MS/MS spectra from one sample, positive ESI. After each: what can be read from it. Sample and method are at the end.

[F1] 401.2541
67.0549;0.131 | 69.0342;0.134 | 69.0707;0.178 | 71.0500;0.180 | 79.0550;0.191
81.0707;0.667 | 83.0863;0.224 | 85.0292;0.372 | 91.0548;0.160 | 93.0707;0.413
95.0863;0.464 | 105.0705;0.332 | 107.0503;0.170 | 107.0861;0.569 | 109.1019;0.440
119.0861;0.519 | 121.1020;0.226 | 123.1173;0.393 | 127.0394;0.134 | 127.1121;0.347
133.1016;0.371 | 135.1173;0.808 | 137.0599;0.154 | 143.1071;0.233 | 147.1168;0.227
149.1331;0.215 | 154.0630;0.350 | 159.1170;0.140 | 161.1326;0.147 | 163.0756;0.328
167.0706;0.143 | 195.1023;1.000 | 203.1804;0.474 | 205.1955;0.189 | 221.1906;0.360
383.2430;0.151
Ion C21H37O7+, likely [M+H]+ of C21H36O7; structure open. RT 11.5 min.
Peak assignments: m/z 67.0549 C5H7+; m/z 69.0342 C4H5O+; m/z 69.0707 C5H9+; m/z 71.0500 C4H7O+; m/z 79.0550 C6H7+; m/z 81.0707 C6H9+; m/z 83.0863 C6H11+; m/z 85.0292 C4H5O2+; m/z 91.0548 C7H7+; m/z 93.0707 C7H9+; m/z 95.0863 C7H11+; m/z 105.0705 C8H9+; m/z 107.0503 C7H7O+; m/z 107.0861 C8H11+; m/z 109.1019 C8H13+; m/z 119.0861 C9H11+; m/z 121.1020 C9H13+; m/z 123.1173 C9H15+; m/z 127.0394 C6H7O3+; m/z 127.1121 C8H15O+; m/z 133.1016 C10H13+; m/z 135.1173 C10H15+; m/z 137.0599 C8H9O2+; m/z 143.1071 C8H15O2+; m/z 147.1168 C11H15+; m/z 149.1331 C11H17+; m/z 154.0630 C8H10O3+•; m/z 159.1170 C12H15+; m/z 161.1326 C12H17+; m/z 163.0756 C10H11O2+; m/z 167.0706 C9H11O3+; m/z 195.1023 C11H15O3+; m/z 203.1804 C15H23+; m/z 205.1955 C15H25+; m/z 221.1906 C15H25O+

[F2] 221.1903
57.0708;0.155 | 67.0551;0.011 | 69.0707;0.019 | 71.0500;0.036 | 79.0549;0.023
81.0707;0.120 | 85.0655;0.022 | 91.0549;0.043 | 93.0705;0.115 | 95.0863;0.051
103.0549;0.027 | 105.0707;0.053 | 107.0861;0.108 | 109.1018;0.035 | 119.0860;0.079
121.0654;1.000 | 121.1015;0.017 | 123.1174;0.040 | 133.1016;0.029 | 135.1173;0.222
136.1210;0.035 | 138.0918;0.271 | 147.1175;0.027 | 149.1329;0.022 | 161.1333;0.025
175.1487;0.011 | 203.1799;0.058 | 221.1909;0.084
The ion is C15H25O+. RT 11.5 min.
Peak assignments: m/z 57.0708 C4H9+; m/z 81.0707 C6H9+; m/z 91.0549 C7H7+; m/z 93.0705 C7H9+; m/z 95.0863 C7H11+; m/z 105.0707 C8H9+; m/z 107.0861 C8H11+; m/z 119.0860 C9H11+; m/z 121.0654 C8H9O+; m/z 135.1173 C10H15+ (loss of C5H10O); m/z 203.1799 C15H23+ (loss of H2O); m/z 221.1909 C15H25O+ (precursor)

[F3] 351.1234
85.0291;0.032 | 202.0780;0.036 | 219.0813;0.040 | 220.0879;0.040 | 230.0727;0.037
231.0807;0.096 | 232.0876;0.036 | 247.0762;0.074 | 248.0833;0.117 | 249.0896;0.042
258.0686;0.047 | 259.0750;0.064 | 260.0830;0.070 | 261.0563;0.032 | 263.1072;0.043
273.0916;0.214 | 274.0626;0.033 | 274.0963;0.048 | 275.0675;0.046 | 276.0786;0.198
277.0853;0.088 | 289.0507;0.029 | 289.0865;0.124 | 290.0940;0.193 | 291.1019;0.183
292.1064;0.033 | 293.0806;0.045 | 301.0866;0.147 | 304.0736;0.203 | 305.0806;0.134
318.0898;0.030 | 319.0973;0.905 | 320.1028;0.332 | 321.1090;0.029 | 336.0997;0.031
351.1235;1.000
The ion is C21H19O5+. RT 11.5 min.
Peak assignments: m/z 219.0813 C16H11O+; m/z 231.0807 C17H11O+; m/z 247.0762 C17H11O2+; m/z 263.1072 C18H15O2+ (loss of C3H4O3); m/z 273.0916 C19H13O2+ (loss of C2H6O3); m/z 276.0786 C18H12O3+•; m/z 289.0865 C19H13O3+ (loss of C2H6O2); m/z 301.0866 C20H13O3+ (loss of CH6O2); m/z 304.0736 C19H12O4+•; m/z 319.0973 C20H15O4+ (loss of CH4O); m/z 351.1235 C21H19O5+ (precursor)

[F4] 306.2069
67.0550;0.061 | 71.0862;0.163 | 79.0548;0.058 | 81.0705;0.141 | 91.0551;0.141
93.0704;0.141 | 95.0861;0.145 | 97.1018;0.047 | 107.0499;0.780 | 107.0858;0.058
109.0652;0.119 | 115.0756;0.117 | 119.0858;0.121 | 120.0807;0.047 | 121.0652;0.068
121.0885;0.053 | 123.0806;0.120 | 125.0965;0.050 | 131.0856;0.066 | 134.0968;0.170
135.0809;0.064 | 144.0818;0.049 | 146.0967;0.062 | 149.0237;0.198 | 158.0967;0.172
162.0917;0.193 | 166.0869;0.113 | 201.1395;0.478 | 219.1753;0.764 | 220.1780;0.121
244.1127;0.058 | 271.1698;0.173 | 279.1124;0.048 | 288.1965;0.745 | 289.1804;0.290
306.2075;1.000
The ion is C18H28NO3+. RT 11.5 min.
Peak assignments: m/z 67.0550 C5H7+; m/z 71.0862 C5H11+; m/z 79.0548 C6H7+; m/z 81.0705 C6H9+; m/z 91.0551 C7H7+; m/z 93.0704 C7H9+; m/z 95.0861 C7H11+; m/z 97.1018 C7H13+; m/z 107.0499 C7H7O+; m/z 107.0858 C8H11+; m/z 109.0652 C7H9O+; m/z 115.0756 C6H11O2+; m/z 119.0858 C9H11+; m/z 121.0652 C8H9O+; m/z 123.0806 C8H11O+; m/z 125.0965 C8H13O+; m/z 131.0856 C10H11+; m/z 135.0809 C9H11O+; m/z 149.0237 C8H5O3+; m/z 158.0967 C11H12N+; m/z 162.0917 C10H12NO+; m/z 166.0869 C9H12NO2+; m/z 219.1753 C15H23O+ (loss of C3H5NO2); m/z 271.1698 C18H23O2+ (loss of H2O + NH3); m/z 288.1965 C18H26NO2+ (loss of H2O); m/z 289.1804 C18H25O3+ (loss of NH3); m/z 306.2075 C18H28NO3+ (precursor)

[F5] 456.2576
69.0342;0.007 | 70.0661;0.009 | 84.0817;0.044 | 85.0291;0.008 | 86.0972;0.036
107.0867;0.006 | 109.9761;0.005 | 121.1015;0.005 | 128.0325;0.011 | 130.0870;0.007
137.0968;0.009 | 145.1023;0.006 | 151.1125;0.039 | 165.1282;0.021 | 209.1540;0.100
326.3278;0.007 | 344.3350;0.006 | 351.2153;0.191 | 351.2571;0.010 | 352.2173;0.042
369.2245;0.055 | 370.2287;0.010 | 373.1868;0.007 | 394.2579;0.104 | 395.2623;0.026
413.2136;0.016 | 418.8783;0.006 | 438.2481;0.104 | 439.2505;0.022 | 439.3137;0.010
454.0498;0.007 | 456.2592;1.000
Ion C21H39NNaO8+, likely [M+Na]+ of C21H39NO8; structure open. RT 11.6 min.
Peak assignments: m/z 70.0661 C4H8N+; m/z 84.0817 C5H10N+; m/z 85.0291 C4H5O2+; m/z 86.0972 C5H12N+; m/z 128.0325 C3H7NNaO3+; m/z 137.0968 C9H13O+; m/z 151.1125 C10H15O+; m/z 165.1282 C11H17O+; m/z 209.1540 C13H21O2+; m/z 351.2153 C18H32NaO5+; m/z 394.2579 C20H37NNaO5+ (loss of CH2O3); m/z 438.2481 C21H37NNaO7+ (loss of H2O); m/z 456.2592 C21H39NNaO8+ (precursor)

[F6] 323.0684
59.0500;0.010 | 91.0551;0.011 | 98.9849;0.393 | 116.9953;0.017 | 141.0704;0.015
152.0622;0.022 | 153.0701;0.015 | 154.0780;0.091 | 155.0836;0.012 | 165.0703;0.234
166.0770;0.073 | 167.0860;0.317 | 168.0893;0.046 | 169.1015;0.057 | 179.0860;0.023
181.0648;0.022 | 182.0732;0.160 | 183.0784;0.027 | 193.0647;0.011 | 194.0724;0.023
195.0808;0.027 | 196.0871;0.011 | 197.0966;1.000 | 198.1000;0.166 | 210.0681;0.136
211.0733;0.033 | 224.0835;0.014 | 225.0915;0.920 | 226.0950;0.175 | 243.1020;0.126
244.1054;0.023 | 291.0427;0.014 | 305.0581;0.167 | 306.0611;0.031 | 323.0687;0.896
Best ion formula, uncertain: C15H16O6P+. RT 11.6 min.
Peak assignments: m/z 98.9849 H4O4P+; m/z 165.0703 C13H9+; m/z 167.0860 C13H11+; m/z 169.1015 C13H13+; m/z 182.0732 C13H10O+•; m/z 197.0966 C14H13O+; m/z 210.0681 C14H10O2+•; m/z 225.0915 C15H13O2+ (loss of H3PO4); m/z 243.1020 C15H15O3+ (loss of HPO3); m/z 305.0581 C15H14O5P+ (loss of H2O); m/z 323.0687 C15H16O6P+ (precursor)

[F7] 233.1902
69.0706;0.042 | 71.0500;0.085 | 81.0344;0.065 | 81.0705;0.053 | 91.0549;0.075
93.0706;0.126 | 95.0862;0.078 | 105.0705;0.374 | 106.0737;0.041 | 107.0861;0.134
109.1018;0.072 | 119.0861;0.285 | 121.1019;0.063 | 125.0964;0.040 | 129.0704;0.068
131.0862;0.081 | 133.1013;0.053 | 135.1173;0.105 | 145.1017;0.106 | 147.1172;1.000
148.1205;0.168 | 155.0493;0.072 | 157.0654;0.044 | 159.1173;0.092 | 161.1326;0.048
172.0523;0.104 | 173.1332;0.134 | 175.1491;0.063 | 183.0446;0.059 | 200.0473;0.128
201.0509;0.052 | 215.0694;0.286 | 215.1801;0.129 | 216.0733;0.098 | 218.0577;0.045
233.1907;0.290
The ion is C16H25O+. RT 11.6 min.
Peak assignments: m/z 69.0706 C5H9+; m/z 71.0500 C4H7O+; m/z 81.0344 C5H5O+; m/z 81.0705 C6H9+; m/z 91.0549 C7H7+; m/z 93.0706 C7H9+; m/z 95.0862 C7H11+; m/z 105.0705 C8H9+; m/z 107.0861 C8H11+; m/z 109.1018 C8H13+; m/z 119.0861 C9H11+; m/z 121.1019 C9H13+; m/z 125.0964 C8H13O+; m/z 131.0862 C10H11+; m/z 133.1013 C10H13+; m/z 135.1173 C10H15+ (loss of C6H10O); m/z 145.1017 C11H13+ (loss of C5H12O); m/z 147.1172 C11H15+ (loss of C5H10O); m/z 159.1173 C12H15+ (loss of C4H10O); m/z 161.1326 C12H17+ (loss of C4H8O); m/z 173.1332 C13H17+ (loss of C3H8O); m/z 175.1491 C13H19+ (loss of C3H6O); m/z 215.1801 C16H23+ (loss of H2O); m/z 233.1907 C16H25O+ (precursor)

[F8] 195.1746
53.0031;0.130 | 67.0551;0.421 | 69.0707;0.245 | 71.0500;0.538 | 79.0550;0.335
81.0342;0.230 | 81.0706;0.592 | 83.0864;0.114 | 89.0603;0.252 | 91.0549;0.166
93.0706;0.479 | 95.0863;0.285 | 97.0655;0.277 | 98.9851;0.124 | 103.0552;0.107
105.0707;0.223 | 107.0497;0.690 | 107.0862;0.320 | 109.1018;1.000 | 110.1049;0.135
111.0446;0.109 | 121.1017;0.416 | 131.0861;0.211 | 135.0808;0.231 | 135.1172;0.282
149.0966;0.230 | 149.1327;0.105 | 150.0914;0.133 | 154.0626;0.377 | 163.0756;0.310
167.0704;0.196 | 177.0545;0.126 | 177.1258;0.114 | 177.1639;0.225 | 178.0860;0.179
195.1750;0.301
The ion is C13H23O+. RT 11.6 min.
Peak assignments: m/z 53.0031 C3HO+; m/z 67.0551 C5H7+; m/z 69.0707 C5H9+; m/z 71.0500 C4H7O+; m/z 79.0550 C6H7+; m/z 81.0342 C5H5O+; m/z 81.0706 C6H9+; m/z 83.0864 C6H11+; m/z 91.0549 C7H7+; m/z 93.0706 C7H9+; m/z 95.0863 C7H11+; m/z 97.0655 C6H9O+ (loss of C7H14); m/z 105.0707 C8H9+ (loss of C5H14O); m/z 107.0862 C8H11+ (loss of C5H12O); m/z 109.1018 C8H13+ (loss of C5H10O); m/z 121.1017 C9H13+ (loss of C4H10O); m/z 135.1172 C10H15+ (loss of C3H8O); m/z 149.1327 C11H17+ (loss of C2H6O); m/z 177.1639 C13H21+ (loss of H2O); m/z 195.1750 C13H23O+ (precursor)

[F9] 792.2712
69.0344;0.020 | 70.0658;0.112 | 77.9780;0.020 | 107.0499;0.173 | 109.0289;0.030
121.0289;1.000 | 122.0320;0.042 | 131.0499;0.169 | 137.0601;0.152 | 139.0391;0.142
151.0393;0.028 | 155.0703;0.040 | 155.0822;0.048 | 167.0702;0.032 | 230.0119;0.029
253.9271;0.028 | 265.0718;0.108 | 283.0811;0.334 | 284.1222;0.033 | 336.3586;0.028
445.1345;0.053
Ion C37H46NO18+, likely [M+NH4]+ of C37H42O18; structure open. RT 11.6 min.
Peak assignments: m/z 107.0499 C7H7O+; m/z 121.0289 C7H5O2+; m/z 131.0499 C9H7O+; m/z 137.0601 C8H9O2+; m/z 139.0391 C7H7O3+; m/z 155.0703 C8H11O3+; m/z 265.0718 C13H13O6+

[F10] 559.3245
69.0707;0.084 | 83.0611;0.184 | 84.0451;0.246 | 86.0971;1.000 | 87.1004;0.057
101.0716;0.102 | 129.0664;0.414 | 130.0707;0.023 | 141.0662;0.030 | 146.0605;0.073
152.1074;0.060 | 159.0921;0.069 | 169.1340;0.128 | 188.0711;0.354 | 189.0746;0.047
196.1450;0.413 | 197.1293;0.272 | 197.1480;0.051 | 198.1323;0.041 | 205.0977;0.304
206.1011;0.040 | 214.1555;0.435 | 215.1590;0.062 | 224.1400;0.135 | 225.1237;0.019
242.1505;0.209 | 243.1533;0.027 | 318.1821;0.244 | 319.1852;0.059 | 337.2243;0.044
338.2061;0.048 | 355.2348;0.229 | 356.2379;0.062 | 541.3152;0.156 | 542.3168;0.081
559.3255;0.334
Ion C28H43N6O6+, likely [M+H]+ of C28H42N6O6; structure open. RT 11.7 min.
Peak assignments: m/z 69.0707 C5H9+; m/z 83.0611 C4H7N2+; m/z 84.0451 C4H6NO+; m/z 86.0971 C5H12N+; m/z 101.0716 C4H9N2O+; m/z 129.0664 C5H9N2O2+; m/z 146.0605 C9H8NO+; m/z 152.1074 C9H14NO+; m/z 159.0921 C10H11N2+; m/z 169.1340 C9H17N2O+; m/z 188.0711 C11H10NO2+; m/z 196.1450 C10H18N3O+; m/z 197.1293 C10H17N2O2+; m/z 205.0977 C11H13N2O2+; m/z 214.1555 C10H20N3O2+; m/z 224.1400 C11H18N3O2+; m/z 242.1505 C11H20N3O3+; m/z 318.1821 C17H24N3O3+; m/z 337.2243 C17H29N4O3+; m/z 338.2061 C12H28N5O6+; m/z 355.2348 C17H31N4O4+; m/z 541.3152 C28H41N6O5+ (loss of H2O); m/z 559.3255 C28H43N6O6+ (precursor)

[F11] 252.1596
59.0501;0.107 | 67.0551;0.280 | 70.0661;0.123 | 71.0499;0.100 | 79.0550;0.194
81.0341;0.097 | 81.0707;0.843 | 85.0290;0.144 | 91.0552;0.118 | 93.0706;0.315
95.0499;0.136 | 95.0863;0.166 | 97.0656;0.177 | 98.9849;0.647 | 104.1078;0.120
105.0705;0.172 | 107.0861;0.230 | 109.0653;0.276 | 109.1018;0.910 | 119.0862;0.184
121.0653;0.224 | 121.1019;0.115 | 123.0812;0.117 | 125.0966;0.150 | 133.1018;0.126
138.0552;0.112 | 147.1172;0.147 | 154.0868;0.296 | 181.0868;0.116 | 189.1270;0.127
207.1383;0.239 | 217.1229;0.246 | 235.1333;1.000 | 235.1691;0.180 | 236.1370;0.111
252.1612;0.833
The ion is C14H22NO3+. RT 11.7 min.
Peak assignments: m/z 59.0501 C3H7O+; m/z 67.0551 C5H7+; m/z 71.0499 C4H7O+; m/z 79.0550 C6H7+; m/z 81.0341 C5H5O+; m/z 81.0707 C6H9+; m/z 85.0290 C4H5O2+; m/z 91.0552 C7H7+; m/z 93.0706 C7H9+; m/z 95.0499 C6H7O+; m/z 95.0863 C7H11+; m/z 97.0656 C6H9O+; m/z 105.0705 C8H9+; m/z 107.0861 C8H11+; m/z 109.0653 C7H9O+; m/z 109.1018 C8H13+; m/z 119.0862 C9H11+; m/z 121.0653 C8H9O+; m/z 121.1019 C9H13+; m/z 123.0812 C8H11O+; m/z 125.0966 C8H13O+; m/z 133.1018 C10H13+; m/z 147.1172 C11H15+; m/z 154.0868 C8H12NO2+ (loss of C6H10O); m/z 181.0868 C10H13O3+ (loss of C4H9N); m/z 207.1383 C13H19O2+ (loss of CH3NO); m/z 217.1229 C14H17O2+ (loss of H2O + NH3); m/z 235.1333 C14H19O3+ (loss of NH3); m/z 252.1612 C14H22NO3+ (precursor)

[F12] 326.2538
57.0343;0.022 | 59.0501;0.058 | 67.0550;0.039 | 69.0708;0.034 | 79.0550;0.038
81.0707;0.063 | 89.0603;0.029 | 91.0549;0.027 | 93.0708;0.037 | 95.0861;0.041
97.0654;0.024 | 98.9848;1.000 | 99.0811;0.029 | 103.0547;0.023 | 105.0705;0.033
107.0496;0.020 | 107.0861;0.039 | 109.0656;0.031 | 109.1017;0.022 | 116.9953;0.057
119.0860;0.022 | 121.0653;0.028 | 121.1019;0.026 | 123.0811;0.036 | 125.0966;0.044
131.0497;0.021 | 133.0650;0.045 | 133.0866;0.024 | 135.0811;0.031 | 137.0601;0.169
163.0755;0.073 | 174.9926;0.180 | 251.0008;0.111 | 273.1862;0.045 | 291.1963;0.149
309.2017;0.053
Unknown. RT 11.7 min.

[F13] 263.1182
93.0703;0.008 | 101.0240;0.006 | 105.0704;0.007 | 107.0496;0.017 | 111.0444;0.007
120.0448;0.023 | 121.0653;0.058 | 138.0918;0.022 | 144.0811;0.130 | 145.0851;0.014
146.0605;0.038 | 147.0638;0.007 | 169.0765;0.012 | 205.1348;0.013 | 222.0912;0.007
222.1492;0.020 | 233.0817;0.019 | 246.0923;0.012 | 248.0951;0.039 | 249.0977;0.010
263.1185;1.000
Ion C17H15N2O+, likely [M+H]+ of C17H14N2O; structure open. RT 11.7 min.
Possible structures for C17H14N2O [M+H]+ (probability): 2-(4,9-dihydro-3H-pyrido[3,4-b]indol-1-yl)phenol, Oc1ccccc1C1=NCCc2c1[nH]c1ccccc21: 0.18; Oc1ccc(C2=NCCc3c2[nH]c2ccccc32)cc1 (in silico): 0.09; not listed: 0.73
Peak assignments: m/z 93.0703 C7H9+; m/z 105.0704 C8H9+; m/z 107.0496 C7H7O+; m/z 120.0448 C7H6NO+; m/z 121.0653 C8H9O+; m/z 144.0811 C10H10N+; m/z 146.0605 C9H8NO+; m/z 169.0765 C11H9N2+ (loss of C6H6O); m/z 246.0923 C17H12NO+ (loss of NH3); m/z 248.0951 C16H12N2O+•; m/z 263.1185 C17H15N2O+ (precursor)

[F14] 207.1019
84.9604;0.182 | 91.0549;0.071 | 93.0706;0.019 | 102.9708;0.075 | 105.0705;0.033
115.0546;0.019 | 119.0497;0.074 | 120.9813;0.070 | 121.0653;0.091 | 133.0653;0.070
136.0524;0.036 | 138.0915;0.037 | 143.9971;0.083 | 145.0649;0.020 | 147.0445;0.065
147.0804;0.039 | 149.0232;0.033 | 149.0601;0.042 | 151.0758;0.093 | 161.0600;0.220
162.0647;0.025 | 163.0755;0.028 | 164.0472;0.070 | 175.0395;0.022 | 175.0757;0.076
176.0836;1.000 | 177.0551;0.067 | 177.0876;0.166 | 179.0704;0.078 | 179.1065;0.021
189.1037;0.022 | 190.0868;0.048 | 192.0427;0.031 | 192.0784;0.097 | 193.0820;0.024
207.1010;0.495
The ion is C12H15O3+. RT 11.7 min.
Peak assignments: m/z 91.0549 C7H7+; m/z 119.0497 C8H7O+ (loss of C4H8O2); m/z 121.0653 C8H9O+ (loss of C4H6O2); m/z 133.0653 C9H9O+ (loss of C3H6O2); m/z 147.0445 C9H7O2+ (loss of C3H8O); m/z 149.0601 C9H9O2+ (loss of C3H6O); m/z 151.0758 C9H11O2+ (loss of C3H4O); m/z 161.0600 C10H9O2+ (loss of C2H6O); m/z 175.0757 C11H11O2+ (loss of CH4O); m/z 176.0836 C11H12O2+•; m/z 177.0551 C10H9O3+ (loss of C2H6); m/z 179.0704 C10H11O3+ (loss of C2H4); m/z 207.1010 C12H15O3+ (precursor)

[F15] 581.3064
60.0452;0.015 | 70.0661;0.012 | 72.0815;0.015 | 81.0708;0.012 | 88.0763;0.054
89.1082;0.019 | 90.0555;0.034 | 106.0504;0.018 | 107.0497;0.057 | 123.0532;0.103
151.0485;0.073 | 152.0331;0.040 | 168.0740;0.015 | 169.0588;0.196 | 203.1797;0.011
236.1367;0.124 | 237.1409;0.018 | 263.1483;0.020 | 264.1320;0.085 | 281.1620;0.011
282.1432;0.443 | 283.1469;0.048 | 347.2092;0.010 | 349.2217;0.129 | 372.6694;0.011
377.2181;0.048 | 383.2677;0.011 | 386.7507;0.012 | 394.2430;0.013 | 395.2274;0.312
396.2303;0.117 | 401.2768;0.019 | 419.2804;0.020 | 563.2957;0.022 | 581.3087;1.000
Ion C28H42N6NaO6+, likely [M+Na]+ of C28H42N6O6; structure open. This ion alone may not settle the call. RT 11.7 min.
Peak assignments: m/z 88.0763 C4H10NO+; m/z 89.1082 C4H13N2+; m/z 90.0555 C3H8NO2+; m/z 106.0504 C3H8NO3+; m/z 107.0497 C7H7O+; m/z 123.0532 C4H8N2NaO+; m/z 151.0485 C5H8N2NaO2+; m/z 152.0331 C5H7NNaO3+; m/z 169.0588 C5H10N2NaO3+; m/z 236.1367 C7H18N5O4+; m/z 264.1320 C8H18N5O5+; m/z 349.2217 C13H29N6O5+; m/z 377.2181 C17H30N4NaO4+; m/z 395.2274 C17H32N4NaO5+; m/z 581.3087 C28H42N6NaO6+ (precursor)

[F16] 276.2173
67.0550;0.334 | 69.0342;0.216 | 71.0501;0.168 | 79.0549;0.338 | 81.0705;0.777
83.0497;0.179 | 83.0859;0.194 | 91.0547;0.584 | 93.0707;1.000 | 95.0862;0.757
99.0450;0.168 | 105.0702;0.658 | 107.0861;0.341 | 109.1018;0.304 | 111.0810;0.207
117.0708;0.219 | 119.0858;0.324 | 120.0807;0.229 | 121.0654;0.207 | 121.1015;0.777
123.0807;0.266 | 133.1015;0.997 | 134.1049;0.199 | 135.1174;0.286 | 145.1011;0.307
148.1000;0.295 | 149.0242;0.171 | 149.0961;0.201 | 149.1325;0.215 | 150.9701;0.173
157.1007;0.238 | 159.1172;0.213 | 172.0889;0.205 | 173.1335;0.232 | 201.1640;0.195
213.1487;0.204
The ion is C14H30NO4+. RT 11.7 min.
Peak assignments: m/z 67.0550 C5H7+; m/z 69.0342 C4H5O+; m/z 71.0501 C4H7O+; m/z 79.0549 C6H7+; m/z 81.0705 C6H9+; m/z 83.0497 C5H7O+; m/z 83.0859 C6H11+; m/z 91.0547 C7H7+; m/z 93.0707 C7H9+; m/z 95.0862 C7H11+; m/z 99.0450 C5H7O2+; m/z 105.0702 C8H9+; m/z 107.0861 C8H11+; m/z 109.1018 C8H13+; m/z 111.0810 C7H11O+; m/z 117.0708 C9H9+; m/z 119.0858 C9H11+; m/z 121.0654 C8H9O+; m/z 121.1015 C9H13+; m/z 123.0807 C8H11O+; m/z 133.1015 C10H13+; m/z 135.1174 C10H15+; m/z 145.1011 C11H13+; m/z 149.0961 C10H13O+; m/z 149.1325 C11H17+; m/z 159.1172 C12H15+; m/z 173.1335 C13H17+; m/z 213.1487 C12H21O3+ (loss of C2H9NO)

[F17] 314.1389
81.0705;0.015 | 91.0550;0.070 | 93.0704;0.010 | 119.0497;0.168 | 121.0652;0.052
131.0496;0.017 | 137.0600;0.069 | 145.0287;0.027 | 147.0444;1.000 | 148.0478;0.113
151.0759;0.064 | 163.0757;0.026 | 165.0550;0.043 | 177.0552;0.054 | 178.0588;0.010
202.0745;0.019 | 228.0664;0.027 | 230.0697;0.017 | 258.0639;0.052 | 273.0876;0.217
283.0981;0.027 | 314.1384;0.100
The ion is C18H20NO4+. RT 11.7 min.
Peak assignments: m/z 91.0550 C7H7+; m/z 119.0497 C8H7O+; m/z 121.0652 C8H9O+; m/z 137.0600 C8H9O2+; m/z 147.0444 C9H7O2+; m/z 151.0759 C9H11O2+; m/z 165.0550 C9H9O3+; m/z 177.0552 C10H9O3+; m/z 314.1384 C18H20NO4+ (precursor)

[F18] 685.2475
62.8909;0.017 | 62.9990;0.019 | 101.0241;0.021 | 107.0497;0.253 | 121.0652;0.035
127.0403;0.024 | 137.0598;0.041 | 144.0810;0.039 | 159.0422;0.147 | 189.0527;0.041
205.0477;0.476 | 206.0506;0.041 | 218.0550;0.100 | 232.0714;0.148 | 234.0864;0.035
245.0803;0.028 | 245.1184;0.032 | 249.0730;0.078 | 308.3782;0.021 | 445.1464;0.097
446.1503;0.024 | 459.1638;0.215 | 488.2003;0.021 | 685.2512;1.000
Ion C33H42NaO14+, likely [M+Na]+ of C33H42O14; structure open. RT 11.8 min.
Peak assignments: m/z 101.0241 C4H5O3+; m/z 107.0497 C7H7O+; m/z 121.0652 C8H9O+; m/z 127.0403 C6H7O3+; m/z 137.0598 C8H9O2+; m/z 159.0422 C8H8NaO2+; m/z 189.0527 C9H10NaO3+; m/z 205.0477 C9H10NaO4+; m/z 232.0714 C11H13NaO4+•; m/z 245.0803 C12H14NaO4+; m/z 245.1184 C15H17O3+; m/z 459.1638 C22H28NaO9+; m/z 685.2512 C33H42NaO14+ (precursor)

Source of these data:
Organism or sample type: Cyrtopodium glutiniferum
Instrument: Q Exactive Plus
Preparation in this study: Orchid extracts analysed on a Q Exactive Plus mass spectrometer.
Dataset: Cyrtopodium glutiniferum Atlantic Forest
